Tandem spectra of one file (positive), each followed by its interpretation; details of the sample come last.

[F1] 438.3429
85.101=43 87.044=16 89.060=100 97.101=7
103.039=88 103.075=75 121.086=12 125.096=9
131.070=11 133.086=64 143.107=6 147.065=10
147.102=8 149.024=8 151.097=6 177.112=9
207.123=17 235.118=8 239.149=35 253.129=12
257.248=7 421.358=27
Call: Likely formula C22H44O7 ([M+NH4]+, ion C22H48NO7+). Eluted at 10.9 min.
Candidates for C22H44O7 [M+NH4]+, with the chance of each: 30% 3,6,9,12,15-Pentaoxaheptacosanoicacid, CCCCCCCCCCCCOCCOCCOCCOCCOCC(=O)O; 3% CCCCCCCCCCCCOC(=O)COCCOCCOCCOCCO (in silico); 67% other
Annotated peaks: 85.101 C6H13+; 87.044 C4H7O2+; 89.060 C4H9O2+; 97.101 C7H13+; 103.039 C4H7O3+; 103.075 C5H11O2+; 121.086 C5H13O3+; 125.096 C8H13O+; 131.070 C6H11O3+; 133.086 C6H13O3+; 143.107 C8H15O2+; 147.065 C6H11O4+; 147.102 C7H15O3+; 151.097 C6H15O4+; 177.112 C8H17O4+; 207.123 C9H19O5+; 235.118 C10H19O6+; 239.149 C10H23O6+ (C12H25NO lost); 253.129 C10H21O7+ (C12H27N lost); 257.248 C16H33O2+ (C6H15NO5 lost)

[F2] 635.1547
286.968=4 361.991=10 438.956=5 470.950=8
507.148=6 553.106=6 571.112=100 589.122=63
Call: Best formula C30H22ClF3N8O3 as [M+H]+; not identified further. Eluted at 13.1 min.
Annotated peaks: 571.112 C29H17ClF3N7O+•; 589.122 C29H19ClF3N7O2+•

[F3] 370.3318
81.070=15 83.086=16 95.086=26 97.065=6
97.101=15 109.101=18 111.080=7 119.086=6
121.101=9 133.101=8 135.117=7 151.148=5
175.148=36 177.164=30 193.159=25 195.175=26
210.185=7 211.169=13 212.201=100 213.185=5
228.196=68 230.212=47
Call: Best ion formula, uncertain: C22H44NO3+. Eluted at 11.2 min.
Annotated peaks: 81.070 C6H9+; 83.086 C6H11+; 95.086 C7H11+; 97.065 C6H9O+; 97.101 C7H13+; 109.101 C8H13+; 111.080 C7H11O+; 119.086 C9H11+; 121.101 C9H13+; 133.101 C10H13+; 135.117 C10H15+; 151.148 C11H19+; 175.148 C13H19+ (C9H25NO3 lost); 177.164 C13H21+ (C9H23NO3 lost); 193.159 C13H21O+ (C9H23NO2 lost); 195.175 C13H23O+ (C9H21NO2 lost); 210.185 C13H24NO+ (C9H20O2 lost); 211.169 C13H23O2+ (C9H21NO lost); 212.201 C13H26NO+ (C9H18O2 lost); 213.185 C13H25O2+ (C9H19NO lost); 228.196 C13H26NO2+ (C9H18O lost); 230.212 C13H28NO2+ (C9H16O lost)

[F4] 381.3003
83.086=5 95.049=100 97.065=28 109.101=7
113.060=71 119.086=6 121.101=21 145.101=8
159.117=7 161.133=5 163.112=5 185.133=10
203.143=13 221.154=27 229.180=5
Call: Best ion formula, uncertain: C23H41O4+. Eluted at 11.1 min.
Annotated peaks: 83.086 C6H11+; 95.049 C6H7O+; 97.065 C6H9O+; 109.101 C8H13+; 113.060 C6H9O2+; 119.086 C9H11+; 121.101 C9H13+; 145.101 C11H13+; 159.117 C12H15+; 161.133 C12H17+; 163.112 C11H15O+; 185.133 C14H17+ (C9H24O4 lost); 203.143 C14H19O+ (C9H22O3 lost); 221.154 C14H21O2+ (C9H20O2 lost); 229.180 C13H25O3+ (C10H16O lost)

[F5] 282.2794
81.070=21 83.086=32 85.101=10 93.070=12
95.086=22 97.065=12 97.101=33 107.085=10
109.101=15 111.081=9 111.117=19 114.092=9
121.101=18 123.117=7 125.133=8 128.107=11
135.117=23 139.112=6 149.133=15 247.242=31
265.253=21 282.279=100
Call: Ion formula C18H36NO+; adduct and structure open. Eluted at 11.9 min.
Annotated peaks: 81.070 C6H9+; 83.086 C6H11+ (C12H25NO lost); 85.101 C6H13+ (C12H23NO lost); 93.070 C7H9+ (C11H27NO lost); 95.086 C7H11+ (C11H25NO lost); 97.065 C6H9O+ (C12H27N lost); 97.101 C7H13+ (C11H23NO lost); 107.085 C8H11+ (C10H25NO lost); 109.101 C8H13+ (C10H23NO lost); 111.081 C7H11O+ (C11H25N lost); 111.117 C8H15+ (C10H21NO lost); 114.092 C6H12NO+ (C12H24 lost); 121.101 C9H13+ (C9H23NO lost); 123.117 C9H15+ (C9H21NO lost); 125.133 C9H17+ (C9H19NO lost); 128.107 C7H14NO+ (C11H22 lost); 135.117 C10H15+ (C8H21NO lost); 139.112 C9H15O+ (C9H21N lost); 149.133 C11H17+ (C7H19NO lost); 247.242 C18H31+ (H2O + NH3 lost); 265.253 C18H33O+ (NH3 lost); 282.279 C18H36NO+ (precursor)

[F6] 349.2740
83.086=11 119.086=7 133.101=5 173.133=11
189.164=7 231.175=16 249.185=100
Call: Ion formula C22H37O3+; adduct and structure open. Eluted at 10.9 min.
Annotated peaks: 83.086 C6H11+; 119.086 C9H11+; 133.101 C10H13+; 173.133 C13H17+ (C9H20O3 lost); 189.164 C14H21+ (C8H16O3 lost); 231.175 C16H23O+ (C6H14O2 lost); 249.185 C16H25O2+ (C6H12O lost)

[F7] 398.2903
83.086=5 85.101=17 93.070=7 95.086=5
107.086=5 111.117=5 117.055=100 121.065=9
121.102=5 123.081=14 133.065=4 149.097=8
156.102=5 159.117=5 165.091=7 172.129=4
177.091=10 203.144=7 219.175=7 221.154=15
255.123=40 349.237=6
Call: Ion formula C22H40NO5+; adduct and structure open. Eluted at 11.1 min.
Annotated peaks: 83.086 C6H11+; 85.101 C6H13+; 93.070 C7H9+; 95.086 C7H11+; 107.086 C8H11+; 111.117 C8H15+; 117.055 C5H9O3+; 121.065 C8H9O+; 121.102 C9H13+; 123.081 C8H11O+; 133.065 C9H9O+; 149.097 C10H13O+; 156.102 C8H14NO2+; 159.117 C12H15+; 165.091 C10H13O2+; 177.091 C11H13O2+; 203.144 C14H19O+ (C8H21NO4 lost); 219.175 C15H23O+ (C7H17NO4 lost); 221.154 C14H21O2+ (C8H19NO3 lost); 255.123 C13H19O5+ (C9H21N lost); 349.237 C21H33O4+ (CH7NO lost)

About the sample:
Source given for the study: environmental samples
MS platform: Q Exactive
Setting: coral reef
Material: reef water dissolved organic matter
Project: Moorea2021 Diel PearlJam Recharge
Accession: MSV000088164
